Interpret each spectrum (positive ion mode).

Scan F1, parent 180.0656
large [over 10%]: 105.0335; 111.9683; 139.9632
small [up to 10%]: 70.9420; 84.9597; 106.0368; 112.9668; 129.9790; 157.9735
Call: Composition C9H10NO3+; not identified further. Class: Benzene and substituted derivatives. tR 106 s.
Assigned peaks: 105.0335: C7H5O+ (loss of C2H5NO2)

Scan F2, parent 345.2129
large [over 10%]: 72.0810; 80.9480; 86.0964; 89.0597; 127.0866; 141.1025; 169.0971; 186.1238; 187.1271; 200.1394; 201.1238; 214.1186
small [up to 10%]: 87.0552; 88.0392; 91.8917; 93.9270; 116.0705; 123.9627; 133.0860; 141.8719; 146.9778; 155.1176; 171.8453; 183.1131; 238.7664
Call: Ion C15H29N4O5+, likely [M+H]+ of C15H28N4O5; structure open. tR 126 s.
Structure candidates for C15H28N4O5 [M+H]+, most likely first: Asn-Val-Ile, CCC(C)C(NC(=O)C(NC(=O)C(N)CC(N)=O)C(C)C)C(=O)O, p=0.11; Asn-Val-Leu, CC(C)CC(NC(=O)C(NC(=O)C(N)CC(N)=O)C(C)C)C(=O)O, p=0.05; not listed, p=0.84
Assigned peaks: 214.1186: C9H16N3O3+; 201.1238: C9H17N2O3+; 200.1394: C9H18N3O2+; 186.1238: C8H16N3O2+; 183.1131: C9H15N2O2+; 169.0971: C8H13N2O2+; 155.1176: C8H15N2O+; 141.1025: C7H13N2O+; 133.0860: C6H13O3+; 127.0866: C6H11N2O+; 116.0705: C5H10NO2+; 89.0597: C4H9O2+; 88.0392: C3H6NO2+; 87.0552: C3H7N2O+; 86.0964: C5H12N+; 72.0810: C4H10N+

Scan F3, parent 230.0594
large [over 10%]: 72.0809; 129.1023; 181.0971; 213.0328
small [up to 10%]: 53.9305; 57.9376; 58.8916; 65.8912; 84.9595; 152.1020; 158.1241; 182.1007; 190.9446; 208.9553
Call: Composition C8H12N3O3S+; not identified further. Another ion of the same compound would help confirm this. tR 130 s.
Assigned peaks: 213.0328: C8H9N2O3S+ (loss of NH3); 72.0809: C4H10N+

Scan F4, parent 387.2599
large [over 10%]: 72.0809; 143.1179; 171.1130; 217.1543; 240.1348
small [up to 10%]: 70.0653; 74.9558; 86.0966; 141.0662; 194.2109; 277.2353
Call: Ion C18H35N4O5+, likely [M+H]+ of C18H34N4O5; structure open. Class: Polypeptides. tR 134 s.
Assigned peaks: 240.1348: C11H18N3O3+; 217.1543: C10H21N2O3+; 171.1130: C8H15N2O2+; 143.1179: C7H15N2O+; 141.0662: C6H9N2O2+; 86.0966: C5H12N+; 72.0809: C4H10N+; 70.0653: C4H8N+

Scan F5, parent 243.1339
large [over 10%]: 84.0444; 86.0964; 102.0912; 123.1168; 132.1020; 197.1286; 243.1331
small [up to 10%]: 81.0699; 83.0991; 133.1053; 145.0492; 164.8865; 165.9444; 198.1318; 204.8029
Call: Composition C11H19N2O4+; not identified further. Class: Carboxylic acids and derivatives. tR 140 s.
Assigned peaks: 243.1331: C11H19N2O4+ (precursor); 197.1286: C10H17N2O2+ (loss of CH2O2); 145.0492: C6H9O4+ (loss of C5H10N2); 132.1020: C6H14NO2+; 123.1168: C9H15+; 102.0912: C5H12NO+; 86.0964: C5H12N+; 84.0444: C4H6NO+; 81.0699: C6H9+

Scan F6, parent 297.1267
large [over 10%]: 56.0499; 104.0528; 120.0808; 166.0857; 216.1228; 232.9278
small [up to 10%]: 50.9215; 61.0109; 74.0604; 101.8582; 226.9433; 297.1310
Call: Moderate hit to H-Met-Phe-OH, c1cccc(CC(NC(=O)C(N)CCSC)C(=O)O)c1; C14H20N2O3S as [M+H]+. The formula is firmer than the structure. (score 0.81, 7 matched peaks). tR 145 s.
Assigned peaks: 166.0857: C9H12NO2+; 120.0808: C8H10N+; 104.0528: C4H10NS+; 74.0604: C3H8NO+; 61.0109: C2H5S+; 56.0499: C3H6N+

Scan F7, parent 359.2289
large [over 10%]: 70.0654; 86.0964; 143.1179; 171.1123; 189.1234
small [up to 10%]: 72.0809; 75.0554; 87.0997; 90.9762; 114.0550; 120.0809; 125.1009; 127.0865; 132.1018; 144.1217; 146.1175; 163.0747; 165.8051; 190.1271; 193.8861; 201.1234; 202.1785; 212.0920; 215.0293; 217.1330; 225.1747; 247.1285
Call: Ion C16H31N4O5+, likely [M+H]+ of C16H30N4O5; structure open. Class: Polypeptides. tR 145 s.
Assigned peaks: 247.1285: C10H19N2O5+; 217.1330: C13H17N2O+; 201.1234: C9H17N2O3+; 189.1234: C8H17N2O3+; 171.1123: C8H15N2O2+; 163.0747: C10H11O2+; 146.1175: C7H16NO2+; 143.1179: C7H15N2O+; 127.0865: C6H11N2O+; 120.0809: C8H10N+; 114.0550: C5H8NO2+; 86.0964: C5H12N+; 75.0554: C2H7N2O+; 72.0809: C4H10N+; 70.0654: C4H8N+

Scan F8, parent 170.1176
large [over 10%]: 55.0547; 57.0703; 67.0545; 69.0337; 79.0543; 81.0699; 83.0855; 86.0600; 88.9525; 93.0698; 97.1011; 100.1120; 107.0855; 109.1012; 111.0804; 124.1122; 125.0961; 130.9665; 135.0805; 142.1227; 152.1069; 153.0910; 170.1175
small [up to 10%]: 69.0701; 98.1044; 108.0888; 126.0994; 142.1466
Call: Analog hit: Azelaic acid | O=C(O)CCCCCCCC(=O)O | [M+H-H2O]+ | delta -0.9840 | +HN -O. 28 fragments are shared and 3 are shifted. Ion formula C9H16NO2+. The scaffold is a hypothesis. tR 151 s.
Assigned peaks: 170.1175: C9H16NO2+ (precursor); 153.0910: C9H13O2+ (loss of NH3); 152.1069: C9H14NO+ (loss of H2O); 135.0805: C9H11O+ (loss of H2O + NH3); 125.0961: C8H13O+ (loss of CH3NO); 124.1122: C8H14N+ (loss of CH2O2); 111.0804: C7H11O+ (loss of C2H5NO); 107.0855: C8H11+ (loss of CH5NO2); 100.1120: C6H14N+ (loss of C3H2O2); 97.1011: C7H13+ (loss of C2H3NO2); 93.0698: C7H9+ (loss of C2H7NO2); 83.0855: C6H11+ (loss of C3H5NO2); 81.0699: C6H9+ (loss of C3H7NO2); 79.0543: C6H7+ (loss of C3H9NO2); 69.0701: C5H9+; 69.0337: C4H5O+; 67.0545: C5H7+; 55.0547: C4H7+

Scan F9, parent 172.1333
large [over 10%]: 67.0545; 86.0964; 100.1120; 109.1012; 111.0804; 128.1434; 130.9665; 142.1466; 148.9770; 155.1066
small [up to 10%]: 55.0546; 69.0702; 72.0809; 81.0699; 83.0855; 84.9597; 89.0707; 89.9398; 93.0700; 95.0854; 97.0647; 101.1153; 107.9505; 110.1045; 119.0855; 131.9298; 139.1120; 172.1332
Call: Composition C9H18NO2+; not identified further. tR 153 s.
Assigned peaks: 172.1332: C9H18NO2+ (precursor); 155.1066: C9H15O2+ (loss of NH3); 119.0855: C9H11+ (loss of 2 H2O + NH3); 111.0804: C7H11O+ (loss of C2H7NO); 109.1012: C8H13+ (loss of CH5NO2); 97.0647: C6H9O+ (loss of C3H9NO); 95.0854: C7H11+ (loss of C2H7NO2); 93.0700: C7H9+ (loss of C2H9NO2); 83.0855: C6H11+ (loss of C3H7NO2); 81.0699: C6H9+ (loss of C3H9NO2); 69.0702: C5H9+; 67.0545: C5H7+; 55.0546: C4H7+

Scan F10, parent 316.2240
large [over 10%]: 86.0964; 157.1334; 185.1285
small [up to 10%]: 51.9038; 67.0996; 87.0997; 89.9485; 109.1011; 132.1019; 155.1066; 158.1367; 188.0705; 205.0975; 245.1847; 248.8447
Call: Ion C15H30N3O4+, likely [M+H]+ of C15H29N3O4; structure open. tR 157 s.
Structure candidates for C15H29N3O4 [M+H]+, most likely first: Ala-Ile-Ile, CCC(C)C(NC(=O)C(NC(=O)C(C)N)C(C)CC)C(=O)O, p=0.08; Ala-Ile-Leu, CCC(C)C(NC(=O)C(C)N)C(=O)NC(CC(C)C)C(=O)O, p=0.06; Ala-Leu-Ile, CCC(C)C(NC(=O)C(CC(C)C)NC(=O)C(C)N)C(=O)O, p=0.05; Ala-Leu-Leu, CC(C)CC(NC(=O)C(CC(C)C)NC(=O)C(C)N)C(=O)O, p=0.03; not listed, p=0.78
Assigned peaks: 185.1285: C9H17N2O2+; 157.1334: C8H17N2O+; 155.1066: C9H15O2+; 132.1019: C6H14NO2+; 109.1011: C8H13+; 86.0964: C5H12N+

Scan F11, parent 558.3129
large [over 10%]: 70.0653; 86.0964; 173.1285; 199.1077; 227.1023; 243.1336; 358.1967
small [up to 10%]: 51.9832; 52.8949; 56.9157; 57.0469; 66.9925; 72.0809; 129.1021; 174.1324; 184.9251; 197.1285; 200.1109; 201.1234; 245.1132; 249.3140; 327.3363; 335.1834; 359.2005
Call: Ion C25H44N5O9+, likely [M+H]+ of C25H43N5O9; structure open. tR 159 s.
Assigned peaks: 358.1967: C16H28N3O6+; 245.1132: C10H17N2O5+; 243.1336: C11H19N2O4+; 227.1023: C10H15N2O4+; 201.1234: C9H17N2O3+; 199.1077: C9H15N2O3+; 197.1285: C10H17N2O2+; 173.1285: C8H17N2O2+; 129.1021: C6H13N2O+; 86.0964: C5H12N+; 72.0809: C4H10N+; 70.0653: C4H8N+

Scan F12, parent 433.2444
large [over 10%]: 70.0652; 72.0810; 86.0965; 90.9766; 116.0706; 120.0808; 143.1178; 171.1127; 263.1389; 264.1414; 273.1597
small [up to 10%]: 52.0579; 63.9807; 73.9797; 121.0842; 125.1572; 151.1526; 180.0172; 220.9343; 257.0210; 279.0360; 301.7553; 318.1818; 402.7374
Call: Ion C22H33N4O5+, likely [M+H]+ of C22H32N4O5; structure open. tR 161 s.
Structure candidates for C22H32N4O5 [M+H]+, most likely first: CC(N)C(=O)NC(C(=O)NC(Cc1ccccc1)C(=O)N1CCCC1C(=O)O)C(C)C (in silico), p=0.14; not listed, p=0.86
Assigned peaks: 318.1818: C17H24N3O3+; 273.1597: C16H21N2O2+; 263.1389: C14H19N2O3+; 171.1127: C8H15N2O2+; 143.1178: C7H15N2O+; 120.0808: C8H10N+; 116.0706: C5H10NO2+; 86.0965: C5H12N+; 72.0810: C4H10N+; 70.0652: C4H8N+

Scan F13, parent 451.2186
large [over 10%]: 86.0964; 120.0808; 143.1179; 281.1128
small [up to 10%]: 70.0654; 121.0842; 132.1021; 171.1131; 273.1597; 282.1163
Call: Ion C21H31N4O7+, likely [M+H]+ of C21H30N4O7; structure open. tR 166 s.
Assigned peaks: 281.1128: C13H17N2O5+; 171.1131: C8H15N2O2+; 143.1179: C7H15N2O+; 120.0808: C8H10N+; 86.0964: C5H12N+

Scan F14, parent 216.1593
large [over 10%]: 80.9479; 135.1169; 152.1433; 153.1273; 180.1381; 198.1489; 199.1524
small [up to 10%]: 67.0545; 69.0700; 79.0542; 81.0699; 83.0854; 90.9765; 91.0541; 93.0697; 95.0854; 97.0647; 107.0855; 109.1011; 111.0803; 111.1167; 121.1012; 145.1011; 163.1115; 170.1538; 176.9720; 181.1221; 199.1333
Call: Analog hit: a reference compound | CCCC(C)CC(CN)CC(=O)O | [M+H]+ | delta +27.9949 | +CO. 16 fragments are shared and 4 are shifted. Ion C11H22NO3+, neutral C11H21NO3. Treat the relationship as a lead only. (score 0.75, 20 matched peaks). tR 194 s.
Assigned peaks: 199.1333: C11H19O3+ (loss of NH3); 198.1489: C11H20NO2+ (loss of H2O); 181.1221: C11H17O2+ (loss of H2O + NH3); 180.1381: C11H18NO+ (loss of 2 H2O); 170.1538: C10H20NO+ (loss of CH2O2); 163.1115: C11H15O+ (loss of 2 H2O + NH3); 153.1273: C10H17O+ (loss of CH5NO2); 152.1433: C10H18N+ (loss of CH2O2 + H2O); 135.1169: C10H15+ (loss of CH7NO3); 111.1167: C8H15+; 111.0803: C7H11O+; 109.1011: C8H13+; 107.0855: C8H11+; 97.0647: C6H9O+; 95.0854: C7H11+; 93.0697: C7H9+; 83.0854: C6H11+; 81.0699: C6H9+; 79.0542: C6H7+; 69.0700: C5H9+; 67.0545: C5H7+

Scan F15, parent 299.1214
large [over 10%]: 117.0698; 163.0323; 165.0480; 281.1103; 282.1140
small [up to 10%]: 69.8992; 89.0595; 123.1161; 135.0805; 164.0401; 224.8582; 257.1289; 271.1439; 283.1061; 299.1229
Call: Ion C17H19N2OS+, likely [M+H]+ of C17H18N2OS; structure open. Class: Benzimidazoles. tR 196 s.
Structure candidates for C17H18N2OS [M+H]+, most likely first: Cc1ccc2nc(SCC(C)(O)c3ccccc3)[nH]c2c1, p=0.23; not listed, p=0.77
Assigned peaks: 299.1229: C17H19N2OS+ (precursor); 281.1103: C17H17N2S+ (loss of H2O); 165.0480: C8H9N2S+; 163.0323: C8H7N2S+; 135.0805: C9H11O+; 117.0698: C9H9+

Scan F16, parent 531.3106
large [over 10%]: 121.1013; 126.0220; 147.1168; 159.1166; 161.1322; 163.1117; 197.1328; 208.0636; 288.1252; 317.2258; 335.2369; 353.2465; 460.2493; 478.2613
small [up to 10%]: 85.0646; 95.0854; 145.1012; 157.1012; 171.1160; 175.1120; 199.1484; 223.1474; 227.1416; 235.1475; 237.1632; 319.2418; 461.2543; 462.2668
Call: Best ion formula, uncertain: C26H47N2O7S+. tR 198 s.
Structure candidates for C26H43NO7S [M+NH4]+, most likely first: CC(CCC(=O)NCCS(=O)(=O)O)C1CCC2C3C(=O)C(O)C4CC(O)CCC4(C)C3CCC12C (in silico), p=0.14; not listed, p=0.86
Assigned peaks: 478.2613: C26H40NO5S+ (loss of 2 H2O + NH3); 460.2493: C23H40O7S+•; 208.0636: C7H14NO4S+; 199.1484: C15H19+; 197.1328: C15H17+; 175.1120: C12H15O+; 171.1160: C13H15+; 163.1117: C11H15O+; 161.1322: C12H17+; 159.1166: C12H15+; 157.1012: C12H13+; 147.1168: C11H15+; 145.1012: C11H13+; 126.0220: C2H8NO3S+; 121.1013: C9H13+; 95.0854: C7H11+; 85.0646: C5H9O+

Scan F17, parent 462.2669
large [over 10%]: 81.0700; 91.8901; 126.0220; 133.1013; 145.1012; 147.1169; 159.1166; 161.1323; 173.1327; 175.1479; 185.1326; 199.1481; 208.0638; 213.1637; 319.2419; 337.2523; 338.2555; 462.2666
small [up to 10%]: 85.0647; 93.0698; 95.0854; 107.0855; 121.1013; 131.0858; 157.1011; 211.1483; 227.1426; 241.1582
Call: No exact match. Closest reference: taurohyocholic acid, CC(CCC(=O)NCCS(=O)(=O)O)C1CCC2C3C(O)C(O)C4CC(O)CCC4(C)C3CCC12C ([M+H-2H2O]+ 480.2778), shifted by -18.0106 (-H2O). 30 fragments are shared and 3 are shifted. Ion formula C26H40NO4S+. Treat the relationship as a lead only. tR 204 s.
Assigned peaks: 462.2666: C26H40NO4S+ (precursor); 337.2523: C24H33O+; 319.2419: C24H31+; 227.1426: C16H19O+; 213.1637: C16H21+; 208.0638: C7H14NO4S+; 199.1481: C15H19+; 185.1326: C14H17+; 175.1479: C13H19+; 173.1327: C13H17+; 161.1323: C12H17+; 159.1166: C12H15+; 157.1011: C12H13+; 147.1169: C11H15+; 145.1012: C11H13+; 133.1013: C10H13+; 126.0220: C2H8NO3S+; 121.1013: C9H13+; 107.0855: C8H11+; 95.0854: C7H11+; 93.0698: C7H9+; 85.0647: C5H9O+; 81.0700: C6H9+

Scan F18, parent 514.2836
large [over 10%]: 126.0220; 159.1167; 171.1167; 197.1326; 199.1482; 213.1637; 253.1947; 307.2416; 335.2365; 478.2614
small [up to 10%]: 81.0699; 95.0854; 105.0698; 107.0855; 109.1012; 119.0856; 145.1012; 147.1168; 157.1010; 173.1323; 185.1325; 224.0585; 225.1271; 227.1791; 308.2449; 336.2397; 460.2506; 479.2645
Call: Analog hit: (((3a,7a,22S)-3,7,22-trihydroxy-24-oxocholan-24-yl)amino)ethanesulfonic acid | CC(CC(O)C(=O)NCCS(=O)(=O)O)C1CCC2C3C(O)CC4CC(O)CCC4(C)C3CCC12C | [M+H]+ | delta -2.0157 | -H2. (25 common, 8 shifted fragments) Formula C26H43NO7S, [M+H]+. The formula is firmer than the structure. tR 205 s.
Assigned peaks: 335.2365: C24H31O+; 253.1947: C19H25+; 227.1791: C17H23+; 225.1271: C16H17O+; 213.1637: C16H21+; 199.1482: C15H19+; 197.1326: C15H17+; 185.1325: C14H17+; 173.1323: C13H17+; 171.1167: C13H15+; 159.1167: C12H15+; 157.1010: C12H13+; 147.1168: C11H15+; 145.1012: C11H13+; 126.0220: C2H8NO3S+; 119.0856: C9H11+; 109.1012: C8H13+; 107.0855: C8H11+; 105.0698: C8H9+; 95.0854: C7H11+; 81.0699: C6H9+

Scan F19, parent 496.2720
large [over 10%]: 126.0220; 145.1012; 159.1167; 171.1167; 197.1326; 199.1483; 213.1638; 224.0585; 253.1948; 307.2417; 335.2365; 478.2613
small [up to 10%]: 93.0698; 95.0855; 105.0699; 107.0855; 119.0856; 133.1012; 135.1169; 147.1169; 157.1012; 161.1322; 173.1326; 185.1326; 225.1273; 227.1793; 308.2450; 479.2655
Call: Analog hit: Taurocholic acid | CC(CCC(=O)NCCS(=O)(=O)O)C1CCC2C3C(O)CC4CC(O)CCC4(C)C3CC(O)C12C | [M+H-2H2O]+ | delta +15.9949 | +O. (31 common, 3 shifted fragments) That gives C26H42NO6S+. The link is tentative. tR 205 s.
Assigned peaks: 335.2365: C24H31O+; 227.1793: C17H23+; 225.1273: C16H17O+; 224.0585: C7H14NO5S+; 213.1638: C16H21+; 199.1483: C15H19+; 197.1326: C15H17+; 185.1326: C14H17+; 173.1326: C13H17+; 171.1167: C13H15+; 161.1322: C12H17+; 159.1167: C12H15+; 157.1012: C12H13+; 147.1169: C11H15+; 145.1012: C11H13+; 135.1169: C10H15+; 133.1012: C10H13+; 126.0220: C2H8NO3S+; 119.0856: C9H11+; 107.0855: C8H11+; 105.0699: C8H9+; 95.0855: C7H11+; 93.0698: C7H9+

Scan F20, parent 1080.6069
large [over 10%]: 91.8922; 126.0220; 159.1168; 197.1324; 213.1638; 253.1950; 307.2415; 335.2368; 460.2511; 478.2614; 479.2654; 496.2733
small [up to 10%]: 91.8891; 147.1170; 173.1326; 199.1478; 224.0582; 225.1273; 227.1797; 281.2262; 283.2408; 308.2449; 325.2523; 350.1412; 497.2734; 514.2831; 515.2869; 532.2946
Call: Ion C52H94N3O16S2+, likely [2M+NH4]+ of C26H45NO8S; structure open. Class: Steroids and steroid derivatives. Another ion of the same compound would help confirm this. tR 206 s.
Assigned peaks: 514.2831: C26H44NO7S+; 325.2523: C23H33O+; 281.2262: C21H29+; 253.1950: C19H25+; 227.1797: C17H23+; 224.0582: C7H14NO5S+; 213.1638: C16H21+; 199.1478: C15H19+; 197.1324: C15H17+; 173.1326: C13H17+; 159.1168: C12H15+; 147.1170: C11H15+; 126.0220: C2H8NO3S+

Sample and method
Species: Mus sp.
MS platform: Q Exactive
Material: small intestine lumen contents
Dataset: Mice GI lumen contents
